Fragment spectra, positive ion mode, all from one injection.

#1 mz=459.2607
strong (>30%): 360.1926 [C19H26N3O4+] 197.1296 [C10H17N2O2+] 263.1400 [C14H19N2O3+] 169.1345 [C9H17N2O+]
medium (5-30%): 459.2600 [C24H35N4O5+ (precursor)] 229.1551 [C11H21N2O3+] 361.1953 213.1239 [C10H17N2O3+] 86.0965 [C5H12N+] 264.1443 126.0552 [C6H8NO2+] 198.1310 430.2598 98.0610 [C5H8NO+]
C24H35N4O5+; most likely C24H34N4O5 as [M+H]+. No structure assigned. Class: Polypeptides. Observed at 2.5 min.
Possible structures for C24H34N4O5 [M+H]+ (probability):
  CC(C)C(N)C(=O)N1CCCC1C(=O)N1CCCC1C(=O)NC(Cc1ccccc1)C(=O)O (in silico) 23%
  other 77%

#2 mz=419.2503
strong (>30%): 86.0966 [C5H12N+] 233.1504 [C10H21N2O4+]
medium (5-30%): 282.1839 201.1223 159.1141 [C7H15N2O2+] 419.2471 [C18H35N4O7+ (precursor)] 173.1293 [C8H17N2O2+] 300.1889 159.0923 [C10H11N2+] 302.1701 [C13H24N3O5+] 187.1092 [C8H15N2O3+] 188.0776 199.1458 [C10H19N2O2+] 202.1238
C18H35N4O7+; most likely C18H34N4O7 as [M+H]+. No structure assigned. Class: Polypeptides. Observed at 1.7 min.
Possible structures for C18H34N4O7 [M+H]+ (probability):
  CC(C)CC(NC(=O)C(CO)NC(=O)C(N)C(C)C)C(=O)NC(C(=O)O)C(C)O (in silico) 8%
  CCC(C)C(NC(=O)C(CO)NC(=O)C(N)C(C)C)C(=O)NC(C(=O)O)C(C)O (in silico) 4%
  other 88%

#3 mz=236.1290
strong (>30%): 190.1233 [C12H16NO+] 236.1290 [C13H18NO3+ (precursor)]
medium (5-30%): 119.0746 [C8H9N+•] 120.0807 [C8H10N+] 118.0661 [C8H8N+] 191.1259 172.1142 86.0995 147.1083
weak (<5%): 87.0647 131.0502 [C9H7O+] 130.0630 157.0901 86.0613
C13H18NO3+; most likely C13H17NO3 as [M+H]+. No structure assigned. Class: Carboxylic acids and derivatives. Observed at 1.0 min.
Possible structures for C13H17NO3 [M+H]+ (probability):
  CC(=O)C(C)NC(Cc1ccccc1)C(=O)O (in silico) 19%
  other 81%

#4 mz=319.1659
strong (>30%): 188.0716 [C11H10NO2+] 273.1613 [C16H21N2O2+] 299.1245 132.0820 [C9H10N+] 159.0902 120.0788
medium (5-30%): 146.0630 301.1145 170.0611 [C11H8NO+] 274.1688 [C16H22N2O2+•] 194.0919 301.1577 [C17H21N2O3+] 189.0227 235.0993
C17H23N2O4+; most likely C17H22N2O4 as [M+H]+. No structure assigned. Observed at 3.0 min.
Possible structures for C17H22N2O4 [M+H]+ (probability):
  2-(6-hydroxyhexanoylamino)-3-(1H-indol-3-yl)propanoic acid, O=C(CCCCCO)NC(Cc1c[nH]c2ccccc12)C(=O)O 31%
  3-(1H-indol-3-yl)-2-(5-methoxypentanoylamino)propanoic acid, COCCCCC(=O)NC(Cc1c[nH]c2ccccc12)C(=O)O 4%
  other 65%

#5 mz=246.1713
strong (>30%): 86.0968 [C5H12N+] 200.1656 [C11H22NO2+] 132.1030 [C6H14NO2+]
medium (5-30%): 246.1717 [C12H24NO4+ (precursor)] 87.1003 201.1713
weak (<5%): 120.0819 [C8H10N+] 133.1056
Ion formula C12H24NO4+; adduct and structure open. Class: Carboxylic acids and derivatives. Observed at 3.0 min.

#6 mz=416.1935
strong (>30%): 273.1359 [C14H17N4O2+] 178.0612 [C8H8N3O2+]
medium (5-30%): 160.0524 206.0575 [C9H8N3O3+] 301.1325 188.0444 [C6H8N2O5+•] 116.0715 [C5H10NO2+] 274.1370 151.1244 [C9H15N2+]
weak (<5%): 179.0637 207.0604 86.0968 [C5H12N+] 229.1561 [C11H21N2O3+] 154.0872
C20H26N5O5+; most likely C20H25N5O5 as [M+H]+. No structure assigned. Class: Carboxylic acids and derivatives. Observed at 2.9 min.

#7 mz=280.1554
strong (>30%): 120.0813 [C8H10N+] 166.0874 [C9H12NO2+]
medium (5-30%): 234.1498 [C14H20NO2+] 121.0846 280.1558 [C15H22NO4+ (precursor)]
weak (<5%): 167.0900 235.1529 103.0549
Ion formula C15H22NO4+; adduct and structure open. Class: Carboxylic acids and derivatives. Observed at 3.1 min.

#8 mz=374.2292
strong (>30%): 136.0761 [C8H10NO+] 116.0710 [C5H10NO2+]
medium (5-30%): 235.1452 86.0969 [C5H12N+] 261.1453 [C11H21N2O5+] 199.1814 [C11H23N2O+] 119.0507 [C8H7O+] 263.1407 [C14H19N2O3+] 227.1759 [C12H23N2O2+]
weak (<5%): 279.1339 [C14H19N2O4+] 130.0504 118.0651 84.0458
C17H32N3O6+; most likely C17H31N3O6 as [M+H]+. No structure assigned. Observed at 1.3 min.
Possible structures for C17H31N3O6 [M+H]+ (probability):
  Leu-Leu-Glu, CC(C)CC(N)C(=O)NC(CC(C)C)C(=O)NC(CCC(=O)O)C(=O)O 9%
  Leu-Ile-Glu, CCC(C)C(NC(=O)C(N)CC(C)C)C(=O)NC(CCC(=O)O)C(=O)O 6%
  Ile-Leu-Glu, CCC(C)C(N)C(=O)NC(CC(C)C)C(=O)NC(CCC(=O)O)C(=O)O 5%
  Ile-Ile-Glu, CCC(C)C(N)C(=O)NC(C(=O)NC(CCC(=O)O)C(=O)O)C(C)CC 4%
  other 76%

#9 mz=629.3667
strong (>30%): 229.1559 [C11H21N2O3+] 629.3672 [C32H49N6O7+ (precursor)] 328.2240 [C16H30N3O4+] 627.3511 383.2291 213.1253 [C10H17N2O3+] 155.0829 [C7H11N2O2+] 217.1359 [C13H17N2O+]
medium (5-30%): 183.1497 [C10H19N2O+] 360.1944 [C19H26N3O4+] 127.0886 86.0967 [C5H12N+] 120.0806 [C8H10N+] 116.0718 [C5H10NO2+]
C32H49N6O7+; most likely C32H48N6O7 as [M+H]+. No structure assigned. Class: Polypeptides. Observed at 2.8 min.

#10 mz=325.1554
strong (>30%): 178.0865 [C10H12NO2+] 120.0808 [C8H10N+] 132.0819 [C9H10N+]
medium (5-30%): 325.1560 [C19H21N2O3+ (precursor)] 179.0926 207.1201 116.0738 156.0760 264.1203 81.0708 [C6H9+] 167.0741 189.0784 95.0633 180.0940
C19H21N2O3+; most likely C19H20N2O3 as [M+H]+. No structure assigned. Observed at 3.1 min.

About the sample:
Species named by the depositors: Homo sapiens
Instrument: maXis
Sample: strain: Coprobacillus sp. D6 (29 1); setting: anaerobic; medium: tryptic soy broth; material: culture supernatant; method: C18 reverse phase, positive ESI, maXis Impact HD; extract: SPE, 100% methanol elution
Dataset: HMP cultures full set
Keywords: bacteria, cultures, gut
